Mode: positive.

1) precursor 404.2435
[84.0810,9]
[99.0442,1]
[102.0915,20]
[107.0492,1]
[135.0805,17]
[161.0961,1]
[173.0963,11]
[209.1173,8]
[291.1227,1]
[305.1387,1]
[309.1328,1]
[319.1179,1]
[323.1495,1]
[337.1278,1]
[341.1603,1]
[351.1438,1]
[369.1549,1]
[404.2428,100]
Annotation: Ion C23H34NO5+, likely [M+H]+ of C23H33NO5; structure open. Class: Benzene and substituted derivatives. RT 5.7 min.
Candidates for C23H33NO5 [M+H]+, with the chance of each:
CN(C)CC(O)COc1ccc(C(C)(C)c2ccc(OCC(O)CO)cc2)cc1 (in silico): 0.10
CCNCC(O)COc1ccc(C(C)(C)c2ccc(OCC(O)CO)cc2)cc1 (in silico): 0.09
other: 0.81
Peak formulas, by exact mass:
84.0810 C5H10N+
99.0442 C5H7O2+
102.0915 C5H12NO+
107.0492 C7H7O+
135.0805 C9H11O+
161.0961 C11H13O+
173.0963 C12H13O+
209.1173 C12H17O3+
291.1227 C16H19O5+
305.1387 C17H21O5+
404.2428 precursor

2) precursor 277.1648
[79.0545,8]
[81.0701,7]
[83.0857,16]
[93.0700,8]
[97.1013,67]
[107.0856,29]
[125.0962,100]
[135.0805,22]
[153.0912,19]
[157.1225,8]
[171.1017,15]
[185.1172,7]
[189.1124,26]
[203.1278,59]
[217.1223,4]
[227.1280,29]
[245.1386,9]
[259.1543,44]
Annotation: Ion C13H25O6+, likely [M+H]+ of C13H24O6; structure open. RT 6.5 min.
Candidates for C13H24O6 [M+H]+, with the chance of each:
9-O-(2,3-dihydroxypropyl) 1-O-methyl nonanedioate, COC(=O)CCCCCCCC(=O)OCC(O)CO (in silico): 0.07
other: 0.93
Peak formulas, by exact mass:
79.0545 C6H7+
81.0701 C6H9+
83.0857 C6H11+
93.0700 C7H9+
97.1013 C7H13+
107.0856 C8H11+
125.0962 C8H13O+
135.0805 C9H11O+
157.1225 C9H17O2+
171.1017 C9H15O3+
185.1172 C10H17O3+
189.1124 C9H17O4+
203.1278 C10H19O4+
227.1280 C12H19O4+
245.1386 C12H21O5+
259.1543 C13H23O5+

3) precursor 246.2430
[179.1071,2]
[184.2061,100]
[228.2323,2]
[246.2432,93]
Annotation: Ion C14H32NO2+, likely [M+H]+ of C14H31NO2; structure open. RT 7.3 min.
Candidates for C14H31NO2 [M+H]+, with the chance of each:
2-[2-(decylamino)ethoxy]ethanol, CCCCCCCCCCNCCOCCO: 0.34
other: 0.66
Peak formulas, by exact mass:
184.2061 C12H26N+
246.2432 precursor

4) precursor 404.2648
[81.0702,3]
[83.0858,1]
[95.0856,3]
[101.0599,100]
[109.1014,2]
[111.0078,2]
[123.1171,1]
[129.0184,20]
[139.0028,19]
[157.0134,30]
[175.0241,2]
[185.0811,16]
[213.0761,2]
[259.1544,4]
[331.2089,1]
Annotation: Best ion formula, uncertain: C20H38NO7+. RT 10.6 min.
Peak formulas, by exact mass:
101.0599 C5H9O2+
129.0184 C5H5O4+
157.0134 C6H5O5+
185.0811 C9H13O4+
259.1544 C13H23O5+

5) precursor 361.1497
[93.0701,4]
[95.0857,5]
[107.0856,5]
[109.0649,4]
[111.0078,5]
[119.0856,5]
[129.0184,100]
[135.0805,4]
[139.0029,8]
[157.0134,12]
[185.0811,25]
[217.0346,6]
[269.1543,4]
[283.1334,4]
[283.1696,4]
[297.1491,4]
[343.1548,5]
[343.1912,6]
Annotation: Composition C16H25O9+; not identified further. RT 7.5 min.
Peak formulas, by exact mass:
95.0857 C7H11+
107.0856 C8H11+
111.0078 C5H3O3+
119.0856 C9H11+
129.0184 C5H5O4+
157.0134 C6H5O5+
185.0811 C9H13O4+
217.0346 C8H9O7+

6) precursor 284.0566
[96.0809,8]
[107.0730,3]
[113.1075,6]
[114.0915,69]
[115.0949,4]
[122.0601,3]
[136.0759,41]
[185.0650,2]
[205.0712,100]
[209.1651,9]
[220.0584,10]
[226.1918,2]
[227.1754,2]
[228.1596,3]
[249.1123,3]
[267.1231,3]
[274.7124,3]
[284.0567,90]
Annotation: Ion C10H13F3NO3S+, likely [M+H]+ of C10H12F3NO3S; structure open. RT 4.8 min.
Candidates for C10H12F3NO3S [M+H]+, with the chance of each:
Cc1c(OCC(F)(F)F)ccnc1CS(C)(=O)=O: 0.18
other: 0.82
Peak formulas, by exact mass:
96.0809 C6H10N+
114.0915 C6H12NO+
136.0759 C8H10NO+
205.0712 C9H10F3NO+•
220.0584 C9H9F3NO2+
284.0567 precursor

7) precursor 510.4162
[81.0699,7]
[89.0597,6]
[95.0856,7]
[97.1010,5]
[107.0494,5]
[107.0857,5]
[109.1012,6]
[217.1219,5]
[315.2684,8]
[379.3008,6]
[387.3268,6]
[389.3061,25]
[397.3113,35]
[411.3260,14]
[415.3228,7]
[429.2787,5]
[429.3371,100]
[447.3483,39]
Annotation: Ion C30H56NO5+, likely [M+NH4]+ of C30H52O5; structure open. RT 11.4 min.
Peak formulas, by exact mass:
81.0699 C6H9+
95.0856 C7H11+
97.1010 C7H13+
107.0494 C7H7O+
107.0857 C8H11+
109.1012 C8H13+
217.1219 C14H17O2+
379.3008 C27H39O+
397.3113 C27H41O2+
411.3260 C28H43O2+
429.3371 C28H45O3+
447.3483 C28H47O4+

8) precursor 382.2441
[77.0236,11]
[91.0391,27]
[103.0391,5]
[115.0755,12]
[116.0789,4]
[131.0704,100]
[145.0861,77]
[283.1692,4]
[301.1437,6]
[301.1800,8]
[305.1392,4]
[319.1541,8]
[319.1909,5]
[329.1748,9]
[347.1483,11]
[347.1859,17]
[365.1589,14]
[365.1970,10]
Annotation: Ion C17H36NO8+, likely [M+NH4]+ of C17H32O8; structure open. RT 7.2 min.
Peak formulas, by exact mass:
77.0236 C2H5O3+
91.0391 C3H7O3+
103.0391 C4H7O3+
115.0755 C6H11O2+
131.0704 C6H11O3+
145.0861 C7H13O3+

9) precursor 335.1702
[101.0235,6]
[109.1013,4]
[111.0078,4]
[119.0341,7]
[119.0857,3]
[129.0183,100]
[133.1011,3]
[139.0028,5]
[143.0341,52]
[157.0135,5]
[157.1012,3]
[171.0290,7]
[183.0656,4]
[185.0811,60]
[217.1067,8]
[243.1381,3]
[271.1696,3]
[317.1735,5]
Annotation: Ion C15H27O8+, likely [M+H]+ of C15H26O8; structure open. RT 7.0 min.
Peak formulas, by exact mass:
101.0235 C4H5O3+
111.0078 C5H3O3+
119.0341 C4H7O4+
129.0183 C5H5O4+
143.0341 C6H7O4+
157.0135 C6H5O5+
171.0290 C7H7O5+
185.0811 C9H13O4+
217.1067 C10H17O5+

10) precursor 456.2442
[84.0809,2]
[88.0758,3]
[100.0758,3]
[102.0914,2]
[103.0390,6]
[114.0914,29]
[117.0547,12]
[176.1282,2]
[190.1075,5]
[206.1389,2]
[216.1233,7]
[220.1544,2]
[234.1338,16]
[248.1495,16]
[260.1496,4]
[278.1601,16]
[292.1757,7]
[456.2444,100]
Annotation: Precursor ion composition C19H38NO11+; no structure assigned. RT 3.6 min.
Peak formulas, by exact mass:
103.0390 C4H7O3+
117.0547 C5H9O3+
176.1282 C8H18NO3+
190.1075 C8H16NO4+
206.1389 C9H20NO4+
216.1233 C10H18NO4+
220.1544 C10H22NO4+
234.1338 C10H20NO5+
248.1495 C11H22NO5+
260.1496 C12H22NO5+
278.1601 C12H24NO6+
292.1757 C13H26NO6+
456.2444 precursor

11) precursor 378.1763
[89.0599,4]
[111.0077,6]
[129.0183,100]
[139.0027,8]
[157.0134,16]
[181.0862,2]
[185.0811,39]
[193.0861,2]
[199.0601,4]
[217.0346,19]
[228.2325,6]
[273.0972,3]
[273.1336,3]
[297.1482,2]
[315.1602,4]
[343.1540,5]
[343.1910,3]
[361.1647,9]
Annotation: Ion C16H28NO9+, likely [M+NH4]+ of C16H24O9; structure open. RT 7.5 min.
Peak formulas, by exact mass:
89.0599 C4H9O2+
111.0077 C5H3O3+
129.0183 C5H5O4+
157.0134 C6H5O5+
185.0811 C9H13O4+
217.0346 C8H9O7+

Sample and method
Source given for the study: environmental samples
Acquired on: Q Exactive
Study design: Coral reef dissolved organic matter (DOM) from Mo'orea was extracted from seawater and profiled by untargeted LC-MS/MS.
Setting: coral reef, Mo'orea
Material: seawater DOM (PPL extract)
Method: Q Exactive LC-MS/MS, PPL extract
Project: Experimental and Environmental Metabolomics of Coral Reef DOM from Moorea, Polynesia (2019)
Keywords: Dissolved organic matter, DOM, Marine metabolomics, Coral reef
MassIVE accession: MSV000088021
